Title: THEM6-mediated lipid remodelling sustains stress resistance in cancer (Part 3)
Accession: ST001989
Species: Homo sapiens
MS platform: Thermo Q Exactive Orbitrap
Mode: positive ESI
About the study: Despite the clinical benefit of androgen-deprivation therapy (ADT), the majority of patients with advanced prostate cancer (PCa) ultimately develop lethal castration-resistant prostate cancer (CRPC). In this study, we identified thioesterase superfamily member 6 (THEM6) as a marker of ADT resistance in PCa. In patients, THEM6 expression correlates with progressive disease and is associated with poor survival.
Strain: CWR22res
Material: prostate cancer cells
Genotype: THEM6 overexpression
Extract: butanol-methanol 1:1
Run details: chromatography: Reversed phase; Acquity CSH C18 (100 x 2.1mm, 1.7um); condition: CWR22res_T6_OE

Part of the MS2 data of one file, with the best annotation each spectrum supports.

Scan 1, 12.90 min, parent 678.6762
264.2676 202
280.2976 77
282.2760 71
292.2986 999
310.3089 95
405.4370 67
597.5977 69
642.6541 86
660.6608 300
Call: The ion is C44H88NO3+. Likely class: Sphingolipids. Estimated probability 1.00.
Peak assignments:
- 264.2676 C18H34N+
- 292.2986 C20H38N+
- 310.3089 C20H40NO+
- 597.5977 C42H77O+
- 642.6541 C44H84NO+
- 660.6608 C44H86NO2+

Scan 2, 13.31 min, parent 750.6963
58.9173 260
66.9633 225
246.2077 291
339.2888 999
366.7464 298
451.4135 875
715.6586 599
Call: DG 18:1_26:1, C47H88O5, [M+NH4]+; diacylglycerol by its class-specific fragments. Double-bond positions are not determined.
Peak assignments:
- 339.2888 C21H39O3+
- 451.4135 C29H55O3+
- 715.6586 C47H87O4+

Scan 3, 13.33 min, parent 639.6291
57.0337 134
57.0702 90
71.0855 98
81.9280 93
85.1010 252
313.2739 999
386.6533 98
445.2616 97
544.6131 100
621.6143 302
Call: The ion is C41H83O4+. Estimated probability 0.94.
Peak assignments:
- 57.0337 C3H5O+
- 57.0702 C4H9+
- 71.0855 C5H11+
- 85.1010 C6H13+
- 313.2739 C19H37O3+
- 621.6143 C41H81O3+

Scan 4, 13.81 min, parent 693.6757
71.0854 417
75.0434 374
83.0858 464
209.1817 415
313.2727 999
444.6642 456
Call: The ion is C45H89O4+. This ion alone may not settle the call. Estimated probability 0.92.
Peak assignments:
- 71.0854 C5H11+
- 75.0434 C3H7O2+
- 83.0858 C6H11+
- 313.2727 C19H37O3+

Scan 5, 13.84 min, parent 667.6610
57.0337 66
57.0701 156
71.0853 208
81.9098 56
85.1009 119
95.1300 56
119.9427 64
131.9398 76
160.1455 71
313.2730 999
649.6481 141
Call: The ion is C43H87O4+. Estimated probability 0.96.
Peak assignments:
- 57.0337 C3H5O+
- 57.0701 C4H9+
- 71.0853 C5H11+
- 85.1009 C6H13+
- 313.2730 C19H37O3+
- 649.6481 C43H85O3+

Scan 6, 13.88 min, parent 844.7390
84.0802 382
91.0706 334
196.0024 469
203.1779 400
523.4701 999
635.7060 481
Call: The ion is C53H98NO6+. Estimated probability 0.95.
Peak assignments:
- 203.1779 C15H23+
- 523.4701 C33H63O4+
- 635.7060 C44H91O+

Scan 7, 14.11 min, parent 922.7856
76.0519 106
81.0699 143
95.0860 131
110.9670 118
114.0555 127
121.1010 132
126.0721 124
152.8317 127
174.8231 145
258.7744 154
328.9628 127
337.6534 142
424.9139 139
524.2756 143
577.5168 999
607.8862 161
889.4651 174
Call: C59H104NO6+; most likely C59H100O6 as [M+NH4]+. No structure assigned. Likely class: Glycerolipids. Estimated probability 1.00.
Peak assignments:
- 81.0699 C6H9+
- 95.0860 C7H11+
- 121.1010 C9H13+
- 577.5168 C37H69O4+

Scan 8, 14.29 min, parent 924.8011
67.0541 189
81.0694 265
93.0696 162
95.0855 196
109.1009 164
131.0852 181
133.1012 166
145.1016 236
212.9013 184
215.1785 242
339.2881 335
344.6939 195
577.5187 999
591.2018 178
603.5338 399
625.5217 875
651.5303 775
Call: [M+NH4]+ of TG 56:6, C59H102O6 (rule-based lipid annotation). Sum composition; the individual chains are not resolved.
Peak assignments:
- 67.0541 C5H7+
- 81.0694 C6H9+
- 93.0696 C7H9+
- 95.0855 C7H11+
- 109.1009 C8H13+
- 131.0852 C10H11+
- 133.1012 C10H13+
- 145.1016 C11H13+
- 215.1785 C16H23+
- 339.2881 C21H39O3+
- 577.5187 C37H69O4+
- 603.5338 C39H71O4+
- 651.5303 C43H71O4+

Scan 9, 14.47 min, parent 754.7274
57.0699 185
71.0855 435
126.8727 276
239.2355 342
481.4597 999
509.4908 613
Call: Best ion formula, uncertain: C47H96NO5+.
Peak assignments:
- 57.0699 C4H9+
- 71.0855 C5H11+
- 239.2355 C16H31O+
- 481.4597 C31H61O3+
- 509.4908 C33H65O3+

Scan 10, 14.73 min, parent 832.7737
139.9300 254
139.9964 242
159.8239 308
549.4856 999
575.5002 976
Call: The ion is C53H102NO5+. Estimated probability 0.94.
Peak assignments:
- 549.4856 C35H65O4+
- 575.5002 C37H67O4+

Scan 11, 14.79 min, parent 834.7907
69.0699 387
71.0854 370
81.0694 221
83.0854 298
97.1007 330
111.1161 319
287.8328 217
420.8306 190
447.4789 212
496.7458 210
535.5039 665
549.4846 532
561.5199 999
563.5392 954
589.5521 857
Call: The ion is C53H104NO5+. Likely class: Glycerolipids. Estimated probability 1.00.
Peak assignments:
- 69.0699 C5H9+
- 71.0854 C5H11+
- 81.0694 C6H9+
- 83.0854 C6H11+
- 97.1007 C7H13+
- 111.1161 C8H15+
- 549.4846 C35H65O4+
- 561.5199 C37H69O3+
- 563.5392 C37H71O3+
- 589.5521 C39H73O3+

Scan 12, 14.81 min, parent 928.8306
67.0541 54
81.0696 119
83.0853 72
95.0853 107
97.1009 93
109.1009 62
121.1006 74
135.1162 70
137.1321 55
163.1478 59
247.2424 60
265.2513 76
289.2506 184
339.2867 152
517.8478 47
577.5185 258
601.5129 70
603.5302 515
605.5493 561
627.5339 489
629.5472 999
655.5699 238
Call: The ion is C59H110NO6+. Estimated probability 1.00.
Peak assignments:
- 67.0541 C5H7+
- 81.0696 C6H9+
- 83.0853 C6H11+
- 95.0853 C7H11+
- 97.1009 C7H13+
- 109.1009 C8H13+
- 121.1006 C9H13+
- 135.1162 C10H15+
- 137.1321 C10H17+
- 163.1478 C12H19+
- 247.2424 C18H31+
- 265.2513 C18H33O+
- 289.2506 C20H33O+
- 339.2867 C21H39O3+
- 577.5185 C37H69O4+
- 603.5302 C39H71O4+
- 605.5493 C39H73O4+
- 627.5339 C41H71O4+
- 629.5472 C41H73O4+

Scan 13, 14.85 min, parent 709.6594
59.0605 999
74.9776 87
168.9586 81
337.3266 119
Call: The ion is C47H85N2O2+. This ion alone may not settle the call. Estimated probability 0.95.
Peak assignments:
- 59.0605 C2H7N2+

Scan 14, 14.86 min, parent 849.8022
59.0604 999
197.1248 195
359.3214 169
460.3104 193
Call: The ion is C53H105N2O5+. This ion alone may not settle the call. Estimated probability 0.91.
Peak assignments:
- 59.0604 C2H7N2+

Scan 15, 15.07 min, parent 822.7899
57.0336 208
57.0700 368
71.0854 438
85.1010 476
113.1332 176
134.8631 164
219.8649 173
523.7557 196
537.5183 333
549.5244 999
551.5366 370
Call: C52H104NO5+; most likely C52H100O5 as [M+NH4]+. No structure assigned. Likely class: Glycerolipids. Estimated probability 0.91.
Peak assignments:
- 57.0336 C3H5O+
- 57.0700 C4H9+
- 71.0854 C5H11+
- 85.1010 C6H13+
- 549.5244 C36H69O3+
- 551.5366 C36H71O3+

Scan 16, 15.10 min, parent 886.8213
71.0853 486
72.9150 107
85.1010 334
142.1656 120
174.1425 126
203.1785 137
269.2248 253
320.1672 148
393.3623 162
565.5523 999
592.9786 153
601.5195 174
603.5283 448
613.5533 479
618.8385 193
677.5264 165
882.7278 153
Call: C57H108NO5+; most likely C57H104O5 as [M+NH4]+. No structure assigned. Estimated probability 0.94.
Peak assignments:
- 71.0853 C5H11+
- 85.1010 C6H13+
- 203.1785 C15H23+
- 269.2248 C20H29+
- 565.5523 C37H73O3+
- 601.5195 C39H69O4+
- 613.5533 C41H73O3+

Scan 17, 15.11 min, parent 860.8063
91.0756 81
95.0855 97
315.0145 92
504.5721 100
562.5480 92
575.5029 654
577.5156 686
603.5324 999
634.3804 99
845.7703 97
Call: C55H106NO5+; most likely C55H102O5 as [M+NH4]+. No structure assigned. Estimated probability 0.93.
Peak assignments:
- 91.0756 C4H11O2+
- 95.0855 C7H11+
- 575.5029 C37H67O4+
- 577.5156 C37H69O4+
- 603.5324 C39H71O4+

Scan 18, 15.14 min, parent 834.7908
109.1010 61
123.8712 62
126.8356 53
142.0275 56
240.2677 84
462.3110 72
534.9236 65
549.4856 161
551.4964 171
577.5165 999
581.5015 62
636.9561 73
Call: Best ion formula, uncertain: C53H104NO5+.
Peak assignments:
- 109.1010 C8H13+
- 240.2677 C16H34N+
- 549.4856 C35H65O4+
- 577.5165 C37H69O4+

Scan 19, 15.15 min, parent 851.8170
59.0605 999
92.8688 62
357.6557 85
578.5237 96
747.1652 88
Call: The ion is C53H107N2O5+. This ion alone may not settle the call. Estimated probability 0.90.
Peak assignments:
- 59.0605 C2H7N2+

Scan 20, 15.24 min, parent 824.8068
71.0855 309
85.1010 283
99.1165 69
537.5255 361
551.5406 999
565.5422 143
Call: C52H106NO5+; most likely C52H102O5 as [M+NH4]+. No structure assigned. Estimated probability 0.95.
Peak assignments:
- 71.0855 C5H11+
- 85.1010 C6H13+
- 99.1165 C7H15+
- 551.5406 C36H71O3+

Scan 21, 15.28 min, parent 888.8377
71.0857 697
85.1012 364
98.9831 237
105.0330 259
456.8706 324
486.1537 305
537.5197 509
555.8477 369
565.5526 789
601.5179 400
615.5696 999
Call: C57H110NO5+; most likely C57H106O5 as [M+NH4]+. No structure assigned. Likely class: Glycerolipids. Estimated probability 0.94.
Peak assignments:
- 71.0857 C5H11+
- 85.1012 C6H13+
- 105.0330 C7H5O+
- 565.5526 C37H73O3+
- 615.5696 C41H75O3+

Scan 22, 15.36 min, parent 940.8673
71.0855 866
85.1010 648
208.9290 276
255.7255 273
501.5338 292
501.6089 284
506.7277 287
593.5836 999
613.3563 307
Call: The ion is C61H114NO5+. This ion alone may not settle the call. Estimated probability 0.90.
Peak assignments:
- 71.0855 C5H11+
- 85.1010 C6H13+
- 593.5836 C39H77O3+

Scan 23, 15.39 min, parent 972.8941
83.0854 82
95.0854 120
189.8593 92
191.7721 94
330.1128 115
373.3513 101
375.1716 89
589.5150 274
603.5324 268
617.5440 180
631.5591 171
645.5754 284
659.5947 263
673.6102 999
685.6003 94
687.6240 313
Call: [M+NH4]+ of TG 59:3, C62H114O6 (rule-based lipid annotation). Sum composition; the individual chains are not resolved.
Peak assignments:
- 83.0854 C6H11+
- 95.0854 C7H11+
- 589.5150 C38H69O4+
- 603.5324 C39H71O4+
- 659.5947 C43H79O4+
- 673.6102 C44H81O4+
- 687.6240 C45H83O4+

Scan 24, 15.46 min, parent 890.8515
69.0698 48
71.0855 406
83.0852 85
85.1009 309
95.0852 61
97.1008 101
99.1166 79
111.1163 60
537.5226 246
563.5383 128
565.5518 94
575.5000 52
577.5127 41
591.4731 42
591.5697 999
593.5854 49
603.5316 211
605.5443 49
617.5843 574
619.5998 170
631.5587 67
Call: Best ion formula, uncertain: C57H112NO5+.
Peak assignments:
- 69.0698 C5H9+
- 71.0855 C5H11+
- 83.0852 C6H11+
- 85.1009 C6H13+
- 95.0852 C7H11+
- 97.1008 C7H13+
- 99.1166 C7H15+
- 111.1163 C8H15+
- 537.5226 C35H69O3+
- 563.5383 C37H71O3+
- 565.5518 C37H73O3+
- 591.5697 C39H75O3+
- 593.5854 C39H77O3+
- 617.5843 C41H77O3+
- 619.5998 C41H79O3+

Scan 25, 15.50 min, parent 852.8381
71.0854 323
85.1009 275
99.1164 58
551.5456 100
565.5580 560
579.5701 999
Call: C54H110NO5+ fits the precursor and fragments; [M+NH4]+ of C54H106O5. Structure not assigned.
Peak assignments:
- 71.0854 C5H11+
- 85.1009 C6H13+
- 99.1164 C7H15+
- 579.5701 C38H75O3+
